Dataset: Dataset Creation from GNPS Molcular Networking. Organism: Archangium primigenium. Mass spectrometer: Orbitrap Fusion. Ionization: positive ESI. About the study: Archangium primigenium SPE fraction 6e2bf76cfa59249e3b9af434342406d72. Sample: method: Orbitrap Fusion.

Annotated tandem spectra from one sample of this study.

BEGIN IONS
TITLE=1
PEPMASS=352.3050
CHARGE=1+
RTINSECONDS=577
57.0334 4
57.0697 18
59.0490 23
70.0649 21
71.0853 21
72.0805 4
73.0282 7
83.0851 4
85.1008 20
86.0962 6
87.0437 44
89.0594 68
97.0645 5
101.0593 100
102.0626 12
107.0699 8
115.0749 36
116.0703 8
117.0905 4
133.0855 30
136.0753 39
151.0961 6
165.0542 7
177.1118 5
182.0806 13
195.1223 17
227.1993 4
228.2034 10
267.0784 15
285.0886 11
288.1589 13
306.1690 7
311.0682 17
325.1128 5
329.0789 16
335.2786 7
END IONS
The ion is C18H42NO5+. (p = 1.00).
Peaks:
m/z 335.2786 C18H39O5+ (loss of NH3)
m/z 195.1223 C8H19O5+ (loss of C10H23N)
m/z 151.0961 C6H15O4+
m/z 117.0905 C6H13O2+
m/z 115.0749 C6H11O2+
m/z 107.0699 C4H11O3+
m/z 101.0593 C5H9O2+
m/z 97.0645 C6H9O+
m/z 87.0437 C4H7O2+
m/z 85.1008 C6H13+
m/z 83.0851 C6H11+
m/z 73.0282 C3H5O2+
m/z 71.0853 C5H11+
m/z 59.0490 C3H7O+
m/z 57.0697 C4H9+
m/z 57.0334 C3H5O+

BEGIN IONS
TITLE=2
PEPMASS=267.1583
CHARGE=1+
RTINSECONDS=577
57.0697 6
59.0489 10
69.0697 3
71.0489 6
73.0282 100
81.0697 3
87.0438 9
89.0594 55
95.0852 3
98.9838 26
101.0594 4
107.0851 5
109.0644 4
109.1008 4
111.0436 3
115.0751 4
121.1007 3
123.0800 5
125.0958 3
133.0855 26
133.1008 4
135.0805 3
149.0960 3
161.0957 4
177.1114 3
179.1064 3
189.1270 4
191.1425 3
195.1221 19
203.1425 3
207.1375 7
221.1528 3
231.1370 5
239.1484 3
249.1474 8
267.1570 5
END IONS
The ion is C15H23O4+. (p = 1.00).
Peaks:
m/z 267.1570 precursor
m/z 249.1474 C15H21O3+ (loss of H2O)
m/z 231.1370 C15H19O2+ (loss of 2 H2O)
m/z 207.1375 C13H19O2+ (loss of C2H4O2)
m/z 123.0800 C8H11O+ (loss of C7H12O3)
m/z 109.1008 C8H13+ (loss of C7H10O4)
m/z 107.0851 C8H11+ (loss of C7H12O4)
m/z 101.0594 C5H9O2+ (loss of C10H14O2)
m/z 87.0438 C4H7O2+ (loss of C11H16O2)
m/z 73.0282 C3H5O2+ (loss of C12H18O2)
m/z 71.0489 C4H7O+ (loss of C11H16O3)
m/z 59.0489 C3H7O+
m/z 57.0697 C4H9+

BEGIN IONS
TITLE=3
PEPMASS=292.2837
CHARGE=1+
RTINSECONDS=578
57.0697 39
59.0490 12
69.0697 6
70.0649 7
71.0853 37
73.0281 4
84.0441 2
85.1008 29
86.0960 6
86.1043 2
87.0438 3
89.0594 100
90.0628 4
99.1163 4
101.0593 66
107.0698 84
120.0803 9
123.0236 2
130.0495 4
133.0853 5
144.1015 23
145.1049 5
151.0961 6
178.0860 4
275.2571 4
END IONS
The ion is C16H38NO3+. (p = 0.99).
Peaks:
m/z 107.0698 C4H11O3+ (loss of C12H27N)
m/z 101.0593 C5H9O2+ (loss of C11H29NO)
m/z 85.1008 C6H13+
m/z 71.0853 C5H11+
m/z 69.0697 C5H9+
m/z 59.0490 C3H7O+
m/z 57.0697 C4H9+

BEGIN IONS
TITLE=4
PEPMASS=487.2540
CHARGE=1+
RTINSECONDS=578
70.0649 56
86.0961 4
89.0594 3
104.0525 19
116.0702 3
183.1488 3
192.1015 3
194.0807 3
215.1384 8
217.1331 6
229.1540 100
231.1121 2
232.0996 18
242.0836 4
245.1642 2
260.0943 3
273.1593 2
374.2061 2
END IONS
The ion is C25H35N4O6+. (p = 0.99).
Peaks:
m/z 232.0996 C16H12N2+•
m/z 229.1540 C11H21N2O3+
m/z 217.1331 C13H17N2O+
m/z 215.1384 C10H19N2O3+
m/z 86.0961 C5H12N+
m/z 70.0649 C4H8N+

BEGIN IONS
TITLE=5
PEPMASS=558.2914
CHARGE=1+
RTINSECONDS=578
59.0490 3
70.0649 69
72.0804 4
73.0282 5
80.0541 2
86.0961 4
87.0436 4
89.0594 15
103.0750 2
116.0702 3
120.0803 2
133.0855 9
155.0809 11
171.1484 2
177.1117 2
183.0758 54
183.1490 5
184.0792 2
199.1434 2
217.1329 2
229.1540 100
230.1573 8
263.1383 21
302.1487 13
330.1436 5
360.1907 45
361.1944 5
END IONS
Ion C28H40N5O7+, likely [M+H]+ of C28H39N5O7; structure open. (p = 0.95).
Peaks:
m/z 360.1907 C19H26N3O4+ (loss of C9H14N2O3)
m/z 330.1436 C17H20N3O4+
m/z 302.1487 C16H20N3O3+
m/z 263.1383 C14H19N2O3+
m/z 229.1540 C11H21N2O3+
m/z 183.1490 C10H19N2O+
m/z 183.0758 C8H11N2O3+
m/z 155.0809 C7H11N2O2+
m/z 87.0436 C4H7O2+
m/z 86.0961 C5H12N+
m/z 73.0282 C3H5O2+
m/z 70.0649 C4H8N+

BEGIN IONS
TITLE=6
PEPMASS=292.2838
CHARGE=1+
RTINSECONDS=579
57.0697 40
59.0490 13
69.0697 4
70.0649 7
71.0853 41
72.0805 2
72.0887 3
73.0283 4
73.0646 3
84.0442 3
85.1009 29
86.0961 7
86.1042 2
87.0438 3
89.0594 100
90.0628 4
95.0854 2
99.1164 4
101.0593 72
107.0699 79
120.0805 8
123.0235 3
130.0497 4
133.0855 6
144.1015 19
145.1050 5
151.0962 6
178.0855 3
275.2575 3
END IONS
The ion is C16H38NO3+. (p = 0.99).
Peaks:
m/z 107.0699 C4H11O3+ (loss of C12H27N)
m/z 101.0593 C5H9O2+ (loss of C11H29NO)
m/z 99.1164 C7H15+ (loss of C9H23NO3)
m/z 85.1009 C6H13+
m/z 73.0283 C3H5O2+
m/z 71.0853 C5H11+
m/z 59.0490 C3H7O+
m/z 57.0697 C4H9+

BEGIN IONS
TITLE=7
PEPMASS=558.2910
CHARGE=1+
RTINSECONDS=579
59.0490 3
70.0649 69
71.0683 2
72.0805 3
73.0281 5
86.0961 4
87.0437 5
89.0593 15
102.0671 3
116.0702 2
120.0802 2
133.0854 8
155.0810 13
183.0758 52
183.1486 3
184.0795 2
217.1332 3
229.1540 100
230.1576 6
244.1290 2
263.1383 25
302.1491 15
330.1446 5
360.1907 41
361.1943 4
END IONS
Ion C28H40N5O7+, likely [M+H]+ of C28H39N5O7; structure open. (p = 0.96).
Peaks:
m/z 360.1907 C19H26N3O4+ (loss of C9H14N2O3)
m/z 302.1491 C16H20N3O3+
m/z 263.1383 C14H19N2O3+
m/z 229.1540 C11H21N2O3+
m/z 183.0758 C8H11N2O3+
m/z 155.0810 C7H11N2O2+
m/z 87.0437 C4H7O2+
m/z 73.0281 C3H5O2+
m/z 70.0649 C4H8N+

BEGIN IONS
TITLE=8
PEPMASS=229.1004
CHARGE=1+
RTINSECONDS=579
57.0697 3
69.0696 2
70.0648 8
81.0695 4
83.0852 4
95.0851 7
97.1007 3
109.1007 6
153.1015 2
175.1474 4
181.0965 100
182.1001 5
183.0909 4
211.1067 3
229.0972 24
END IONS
Ion C10H17N2O2S+, likely [M+H]+ of C10H16N2O2S; structure open. (p = 0.96).
Peaks:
m/z 229.0972 precursor
m/z 181.0965 C9H13N2O2+ (loss of CH4S)
m/z 109.1007 C8H13+ (loss of C2H4N2O2S)
m/z 95.0851 C7H11+ (loss of C3H6N2O2S)
m/z 70.0648 C4H8N+ (loss of C6H9NO2S)

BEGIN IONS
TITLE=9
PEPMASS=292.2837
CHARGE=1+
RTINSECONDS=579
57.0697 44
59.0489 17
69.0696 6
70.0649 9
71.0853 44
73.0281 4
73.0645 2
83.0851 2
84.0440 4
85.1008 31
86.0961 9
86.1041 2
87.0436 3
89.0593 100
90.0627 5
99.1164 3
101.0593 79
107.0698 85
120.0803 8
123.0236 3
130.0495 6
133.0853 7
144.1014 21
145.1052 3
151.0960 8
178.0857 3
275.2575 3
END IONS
The ion is C16H38NO3+. Class: Organooxygen compounds. (p = 0.99).
Peaks:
m/z 107.0698 C4H11O3+ (loss of C12H27N)
m/z 101.0593 C5H9O2+ (loss of C11H29NO)
m/z 85.1008 C6H13+
m/z 73.0281 C3H5O2+
m/z 71.0853 C5H11+
m/z 69.0696 C5H9+
m/z 59.0489 C3H7O+
m/z 57.0697 C4H9+

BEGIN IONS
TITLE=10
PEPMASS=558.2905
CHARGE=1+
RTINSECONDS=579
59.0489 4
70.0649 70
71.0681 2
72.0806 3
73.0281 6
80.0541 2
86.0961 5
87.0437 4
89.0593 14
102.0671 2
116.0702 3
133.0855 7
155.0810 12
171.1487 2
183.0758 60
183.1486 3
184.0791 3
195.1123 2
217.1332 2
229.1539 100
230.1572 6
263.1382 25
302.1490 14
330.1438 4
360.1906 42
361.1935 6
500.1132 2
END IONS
Ion C28H40N5O7+, likely [M+H]+ of C28H39N5O7; structure open. (p = 0.95).
Peaks:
m/z 360.1906 C19H26N3O4+ (loss of C9H14N2O3)
m/z 330.1438 C17H20N3O4+
m/z 302.1490 C16H20N3O3+
m/z 263.1382 C14H19N2O3+
m/z 229.1539 C11H21N2O3+
m/z 183.0758 C8H11N2O3+
m/z 155.0810 C7H11N2O2+
m/z 86.0961 C5H12N+
m/z 73.0281 C3H5O2+
m/z 70.0649 C4H8N+
m/z 59.0489 C3H7O+

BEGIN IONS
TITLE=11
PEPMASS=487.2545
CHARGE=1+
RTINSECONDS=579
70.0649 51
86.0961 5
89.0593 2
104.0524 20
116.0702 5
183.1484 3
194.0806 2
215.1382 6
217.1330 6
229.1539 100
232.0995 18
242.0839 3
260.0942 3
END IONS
The ion is C25H35N4O6+. (p = 0.99).
Peaks:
m/z 232.0995 C16H12N2+•
m/z 229.1539 C11H21N2O3+
m/z 217.1330 C13H17N2O+
m/z 215.1382 C10H19N2O3+
m/z 116.0702 C5H10NO2+
m/z 86.0961 C5H12N+
m/z 70.0649 C4H8N+

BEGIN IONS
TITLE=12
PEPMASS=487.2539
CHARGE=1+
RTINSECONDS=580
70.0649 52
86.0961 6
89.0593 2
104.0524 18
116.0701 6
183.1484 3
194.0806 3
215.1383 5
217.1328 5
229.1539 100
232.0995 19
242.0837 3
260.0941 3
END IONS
The ion is C25H35N4O6+. (p = 0.99).
Peaks:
m/z 232.0995 C16H12N2+•
m/z 229.1539 C11H21N2O3+
m/z 217.1328 C13H17N2O+
m/z 215.1383 C10H19N2O3+
m/z 116.0701 C5H10NO2+
m/z 86.0961 C5H12N+
m/z 70.0649 C4H8N+

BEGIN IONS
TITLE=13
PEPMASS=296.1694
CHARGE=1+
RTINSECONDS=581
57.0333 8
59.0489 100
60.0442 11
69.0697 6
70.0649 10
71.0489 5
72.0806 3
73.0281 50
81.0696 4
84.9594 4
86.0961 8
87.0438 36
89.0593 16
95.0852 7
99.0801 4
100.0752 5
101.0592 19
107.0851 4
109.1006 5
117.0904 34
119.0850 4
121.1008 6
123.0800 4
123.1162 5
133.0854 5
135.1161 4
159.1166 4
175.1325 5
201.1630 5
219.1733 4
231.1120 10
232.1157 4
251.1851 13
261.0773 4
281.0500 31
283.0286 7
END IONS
Ion C12H26NO7+, likely [M+NH4]+ of C12H22O7; structure open. (p = 0.93).
Peaks:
m/z 175.1325 C9H19O3+ (loss of C3H7NO4)
m/z 135.1161 C10H15+ (loss of C2H11NO7)
m/z 133.0854 C6H13O3+ (loss of C6H13NO4)
m/z 123.1162 C9H15+ (loss of C3H11NO7)
m/z 123.0800 C8H11O+ (loss of C4H15NO6)
m/z 121.1008 C9H13+ (loss of C3H13NO7)
m/z 117.0904 C6H13O2+ (loss of C6H13NO5)
m/z 109.1006 C8H13+ (loss of C4H13NO7)
m/z 107.0851 C8H11+ (loss of C4H15NO7)
m/z 101.0592 C5H9O2+ (loss of C7H17NO5)
m/z 95.0852 C7H11+
m/z 89.0593 C4H9O2+
m/z 87.0438 C4H7O2+
m/z 73.0281 C3H5O2+
m/z 71.0489 C4H7O+
m/z 69.0697 C5H9+
m/z 59.0489 C3H7O+
m/z 57.0333 C3H5O+

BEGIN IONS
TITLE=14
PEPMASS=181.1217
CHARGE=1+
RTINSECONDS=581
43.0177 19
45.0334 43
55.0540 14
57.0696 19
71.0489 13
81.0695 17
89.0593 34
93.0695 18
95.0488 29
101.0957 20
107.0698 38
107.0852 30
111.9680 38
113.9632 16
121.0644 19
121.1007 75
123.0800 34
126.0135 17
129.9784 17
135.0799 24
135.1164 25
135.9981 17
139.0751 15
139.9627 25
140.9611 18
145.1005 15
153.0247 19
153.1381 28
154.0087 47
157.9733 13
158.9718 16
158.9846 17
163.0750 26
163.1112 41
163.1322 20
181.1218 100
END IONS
The ion is C11H17O2+. (p = 1.00).
Possible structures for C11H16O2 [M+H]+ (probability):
Dihydroactinidiolide, CC1(C)CCCC2(C)OC(=O)C=C12: 32%
7E,10-undecadien-4-olide, C=CCC=CCCC1CCC(=O)O1: 12%
5-(but-3-en-1-yl)-3-propylfuran-2(5H)-one, C=CCCC1C=C(CCC)C(=O)O1: 9%
none of these: 47%
Peaks:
m/z 181.1218 precursor
m/z 163.1112 C11H15O+ (loss of H2O)
m/z 145.1005 C11H13+ (loss of 2 H2O)
m/z 139.0751 C8H11O2+ (loss of C3H6)
m/z 135.1164 C10H15+ (loss of CH2O2)
m/z 135.0799 C9H11O+ (loss of C2H6O)
m/z 123.0800 C8H11O+ (loss of C3H6O)
m/z 121.1007 C9H13+ (loss of C2H4O2)
m/z 121.0644 C8H9O+ (loss of C3H8O)
m/z 107.0852 C8H11+ (loss of C3H6O2)
m/z 101.0957 C6H13O+ (loss of C5H4O)
m/z 95.0488 C6H7O+ (loss of C5H10O)
m/z 93.0695 C7H9+ (loss of C4H8O2)
m/z 81.0695 C6H9+ (loss of C5H8O2)
m/z 71.0489 C4H7O+ (loss of C7H10O)
m/z 57.0696 C4H9+ (loss of C7H8O2)
m/z 55.0540 C4H7+ (loss of C7H10O2)
m/z 45.0334 C2H5O+ (loss of C9H12O)
m/z 43.0177 C2H3O+ (loss of C9H14O)

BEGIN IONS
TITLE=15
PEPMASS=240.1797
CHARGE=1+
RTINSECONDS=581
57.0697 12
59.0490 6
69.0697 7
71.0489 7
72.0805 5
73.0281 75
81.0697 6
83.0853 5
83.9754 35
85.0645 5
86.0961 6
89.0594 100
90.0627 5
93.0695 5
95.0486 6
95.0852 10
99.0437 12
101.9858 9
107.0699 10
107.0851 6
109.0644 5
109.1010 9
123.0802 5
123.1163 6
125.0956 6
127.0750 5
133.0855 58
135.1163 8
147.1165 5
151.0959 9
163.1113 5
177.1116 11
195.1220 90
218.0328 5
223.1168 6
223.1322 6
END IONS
Ion C10H26NO5+, likely [M+NH4]+ of C10H22O5; structure open. (p = 0.96).
Peaks:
m/z 195.1220 C8H19O5+ (loss of C2H7N)
m/z 177.1116 C8H17O4+ (loss of C2H9NO)
m/z 151.0959 C6H15O4+ (loss of C4H11NO)
m/z 127.0750 C7H11O2+ (loss of C3H15NO3)
m/z 125.0956 C8H13O+ (loss of C2H13NO4)
m/z 123.1163 C9H15+ (loss of CH11NO5)
m/z 123.0802 C8H11O+ (loss of C2H15NO4)
m/z 109.1010 C8H13+ (loss of C2H13NO5)
m/z 109.0644 C7H9O+ (loss of C3H17NO4)
m/z 107.0851 C8H11+ (loss of C2H15NO5)
m/z 107.0699 C4H11O3+ (loss of C6H15NO2)
m/z 99.0437 C5H7O2+ (loss of C5H19NO3)
m/z 95.0852 C7H11+ (loss of C3H15NO5)
m/z 95.0486 C6H7O+ (loss of C4H19NO4)
m/z 93.0695 C7H9+ (loss of C3H17NO5)
m/z 89.0594 C4H9O2+ (loss of C6H17NO3)
m/z 85.0645 C5H9O+ (loss of C5H17NO4)
m/z 83.0853 C6H11+ (loss of C4H15NO5)
m/z 81.0697 C6H9+ (loss of C4H17NO5)
m/z 73.0281 C3H5O2+ (loss of C7H21NO3)
m/z 71.0489 C4H7O+ (loss of C6H19NO4)
m/z 69.0697 C5H9+ (loss of C5H17NO5)
m/z 59.0490 C3H7O+ (loss of C7H19NO4)
m/z 57.0697 C4H9+ (loss of C6H17NO5)

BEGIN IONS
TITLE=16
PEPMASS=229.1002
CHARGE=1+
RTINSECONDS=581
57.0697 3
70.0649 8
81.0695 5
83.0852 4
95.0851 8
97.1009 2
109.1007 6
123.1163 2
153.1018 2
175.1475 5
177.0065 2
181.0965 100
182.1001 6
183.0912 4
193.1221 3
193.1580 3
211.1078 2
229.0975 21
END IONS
Ion C10H17N2O2S+, likely [M+H]+ of C10H16N2O2S; structure open. (p = 0.96).
Peaks:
m/z 229.0975 precursor
m/z 181.0965 C9H13N2O2+ (loss of CH4S)
m/z 109.1007 C8H13+ (loss of C2H4N2O2S)
m/z 95.0851 C7H11+ (loss of C3H6N2O2S)
m/z 81.0695 C6H9+ (loss of C4H8N2O2S)
m/z 70.0649 C4H8N+ (loss of C6H9NO2S)

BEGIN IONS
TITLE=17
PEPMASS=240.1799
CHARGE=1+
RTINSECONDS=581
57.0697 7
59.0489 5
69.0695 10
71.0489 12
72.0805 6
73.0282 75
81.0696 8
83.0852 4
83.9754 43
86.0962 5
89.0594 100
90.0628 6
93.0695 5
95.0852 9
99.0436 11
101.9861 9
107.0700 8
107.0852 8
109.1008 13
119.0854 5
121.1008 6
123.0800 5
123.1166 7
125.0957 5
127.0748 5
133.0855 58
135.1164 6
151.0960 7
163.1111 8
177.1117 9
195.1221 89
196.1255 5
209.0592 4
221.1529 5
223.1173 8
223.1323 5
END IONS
Ion C10H26NO5+, likely [M+NH4]+ of C10H22O5; structure open. (p = 0.96).
Peaks:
m/z 195.1221 C8H19O5+ (loss of C2H7N)
m/z 177.1117 C8H17O4+ (loss of C2H9NO)
m/z 151.0960 C6H15O4+ (loss of C4H11NO)
m/z 127.0748 C7H11O2+ (loss of C3H15NO3)
m/z 125.0957 C8H13O+ (loss of C2H13NO4)
m/z 123.1166 C9H15+ (loss of CH11NO5)
m/z 123.0800 C8H11O+ (loss of C2H15NO4)
m/z 121.1008 C9H13+ (loss of CH13NO5)
m/z 119.0854 C9H11+ (loss of CH15NO5)
m/z 109.1008 C8H13+ (loss of C2H13NO5)
m/z 107.0852 C8H11+ (loss of C2H15NO5)
m/z 107.0700 C4H11O3+ (loss of C6H15NO2)
m/z 99.0436 C5H7O2+ (loss of C5H19NO3)
m/z 95.0852 C7H11+ (loss of C3H15NO5)
m/z 93.0695 C7H9+ (loss of C3H17NO5)
m/z 89.0594 C4H9O2+ (loss of C6H17NO3)
m/z 83.0852 C6H11+ (loss of C4H15NO5)
m/z 81.0696 C6H9+ (loss of C4H17NO5)
m/z 73.0282 C3H5O2+ (loss of C7H21NO3)
m/z 71.0489 C4H7O+ (loss of C6H19NO4)
m/z 69.0695 C5H9+ (loss of C5H17NO5)
m/z 59.0489 C3H7O+ (loss of C7H19NO4)
m/z 57.0697 C4H9+ (loss of C6H17NO5)

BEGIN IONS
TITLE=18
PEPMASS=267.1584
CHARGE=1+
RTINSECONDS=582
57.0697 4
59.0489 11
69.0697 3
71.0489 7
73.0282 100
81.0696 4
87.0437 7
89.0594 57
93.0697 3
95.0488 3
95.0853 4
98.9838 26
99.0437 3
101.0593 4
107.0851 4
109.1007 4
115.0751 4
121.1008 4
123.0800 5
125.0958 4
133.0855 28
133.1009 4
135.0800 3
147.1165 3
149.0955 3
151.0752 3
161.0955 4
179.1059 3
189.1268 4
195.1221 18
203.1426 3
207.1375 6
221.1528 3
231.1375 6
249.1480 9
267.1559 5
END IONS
The ion is C15H23O4+. (p = 1.00).
Peaks:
m/z 267.1559 precursor
m/z 249.1480 C15H21O3+ (loss of H2O)
m/z 231.1375 C15H19O2+ (loss of 2 H2O)
m/z 207.1375 C13H19O2+ (loss of C2H4O2)
m/z 161.0955 C11H13O+ (loss of C4H10O3)
m/z 133.1009 C10H13+ (loss of C5H10O4)
m/z 123.0800 C8H11O+ (loss of C7H12O3)
m/z 115.0751 C6H11O2+ (loss of C9H12O2)
m/z 109.1007 C8H13+ (loss of C7H10O4)
m/z 95.0853 C7H11+ (loss of C8H12O4)
m/z 87.0437 C4H7O2+ (loss of C11H16O2)
m/z 73.0282 C3H5O2+ (loss of C12H18O2)
m/z 71.0489 C4H7O+ (loss of C11H16O3)
m/z 59.0489 C3H7O+
